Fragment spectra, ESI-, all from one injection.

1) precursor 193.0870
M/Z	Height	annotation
59.014	1.1	C2H3O2-
177.056	1.0	C10H9O3- (loss of CH4)
177.903	1.0
178.064	1.0	C10H10O3-•
193.087	100.0	C11H13O3- precursor
Result: Likely formula C11H14O3 ([M-H]-, ion C11H13O3-). Confidence 0.92. CE 27.5.

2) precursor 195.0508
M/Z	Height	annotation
59.014	16.0	C2H3O2-
71.014	8.3	C3H3O2-
75.009	100.0	C2H3O3-
85.029	6.2	C4H5O2-
87.009	15.5	C3H3O3-
89.024	10.2	C3H5O3-
99.009	27.9	C4H3O3- (loss of C2H8O4)
129.019	50.4	C5H5O4- (loss of CH6O3)
177.040	9.9	C6H9O6- (loss of H2O)
195.051	85.3	C6H11O7- precursor
Result: Tentative: Gluconic acid (C6H12O7, [M-H]-), O=C(O)C(O)C(O)C(O)C(O)CO, or a close isomer. CE 27.5.

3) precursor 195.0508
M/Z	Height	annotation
59.014	22.1	C2H3O2-
71.014	11.5	C3H3O2-
75.009	99.2	C2H3O3-
85.029	13.3	C4H5O2-
87.009	18.5	C3H3O3-
89.024	10.3	C3H5O3-
96.970	16.4
99.009	24.4	C4H3O3- (loss of C2H8O4)
129.019	52.1	C5H5O4- (loss of CH6O3)
195.051	100.0	C6H11O7- precursor
Result: Formula C6H12O7, ion [M-H]-. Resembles Gluconic acid (O=C(O)C(O)C(O)C(O)C(O)CO) but not peak for peak; possibly an isomer. Isomers are not excluded. Compound class: Organic oxygen compounds > Organooxygen compounds. CE 27.5.

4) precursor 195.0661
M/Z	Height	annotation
75.008	2.5
87.009	4.3
107.050	6.8	C7H7O- (loss of C3H4O3)
109.029	4.4	C6H5O2- (loss of C4H6O2)
123.082	12.6	C8H11O- (loss of C2O3)
133.066	9.6	C9H9O- (loss of CH2O3)
149.061	4.5	C9H9O2- (loss of CH2O2)
151.076	100.0	C9H11O2- (loss of CO2)
177.055	2.5	C10H9O3- (loss of H2O)
195.067	12.6	C10H11O4- precursor
Result: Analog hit: 5-(4-methyl-5-oxo-2H-furan-3-yl)pentanoic acid | CC1=C(CCCCC(=O)O)COC1=O | [M-H]- | delta -2.0157 | -H2. That gives C10H12O4 ([M-H]-). Treat the relationship as a lead only. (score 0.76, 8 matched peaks). CE 27.5.

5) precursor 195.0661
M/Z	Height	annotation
59.014	2.8
87.009	78.0	C3H3O3-
96.960	7.8
107.050	12.6	C7H7O- (loss of C3H4O3)
133.066	8.0	C9H9O- (loss of CH2O3)
135.045	12.4	C8H7O2- (loss of C2H4O2)
149.061	97.2	C9H9O2- (loss of CH2O2)
150.033	2.7
177.056	100.0	C10H9O3- (loss of H2O)
195.066	86.8	C10H11O4- precursor
Result: The ion is C10H11O4-. Confidence 1.00. CE 27.5.

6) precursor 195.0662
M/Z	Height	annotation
59.014	2.1
87.009	78.8	C3H3O3-
96.960	3.4
107.050	12.1	C7H7O- (loss of C3H4O3)
133.065	10.1	C9H9O- (loss of CH2O3)
135.045	8.2	C8H7O2- (loss of C2H4O2)
149.061	91.6	C9H9O2- (loss of CH2O2)
177.056	96.2	C10H9O3- (loss of H2O)
195.066	100.0	C10H11O4- precursor
Result: The ion is C10H11O4-. Confidence 1.00. CE 27.5.

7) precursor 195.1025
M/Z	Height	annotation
51.036	0.5
75.008	0.6	C2H3O3-
93.035	0.9	C6H5O-
133.102	4.4	C10H13- (loss of CH2O3)
149.097	6.7	C10H13O- (loss of CH2O2)
151.113	9.8	C10H15O- (loss of CO2)
159.082	0.7	C11H11O- (loss of 2 H2O)
167.108	9.4	C10H15O2- (loss of CO)
177.092	8.2	C11H13O2- (loss of H2O)
195.103	100.0	C11H15O3- precursor
Result: The ion is C11H15O3-. Confidence 1.00. CE 27.5.

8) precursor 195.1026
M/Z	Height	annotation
95.050	56.3	C6H7O-
135.082	31.9	C9H11O- (loss of C2H4O2)
149.097	4.2	C10H13O- (loss of CH2O2)
151.113	100.0	C10H15O- (loss of CO2)
165.019	3.0
177.092	3.4
180.043	2.7
195.103	41.0	C11H15O3- precursor
Result: Tentative composition C11H15O3-. Confidence 0.61. CE 27.5.

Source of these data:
Organism listed for the study: Selaginella moellendorffii
Acquired on: Q Exactive
Study: Reference metabolome of Selaginella moellendorffii, several tissues, redundant spectra removed
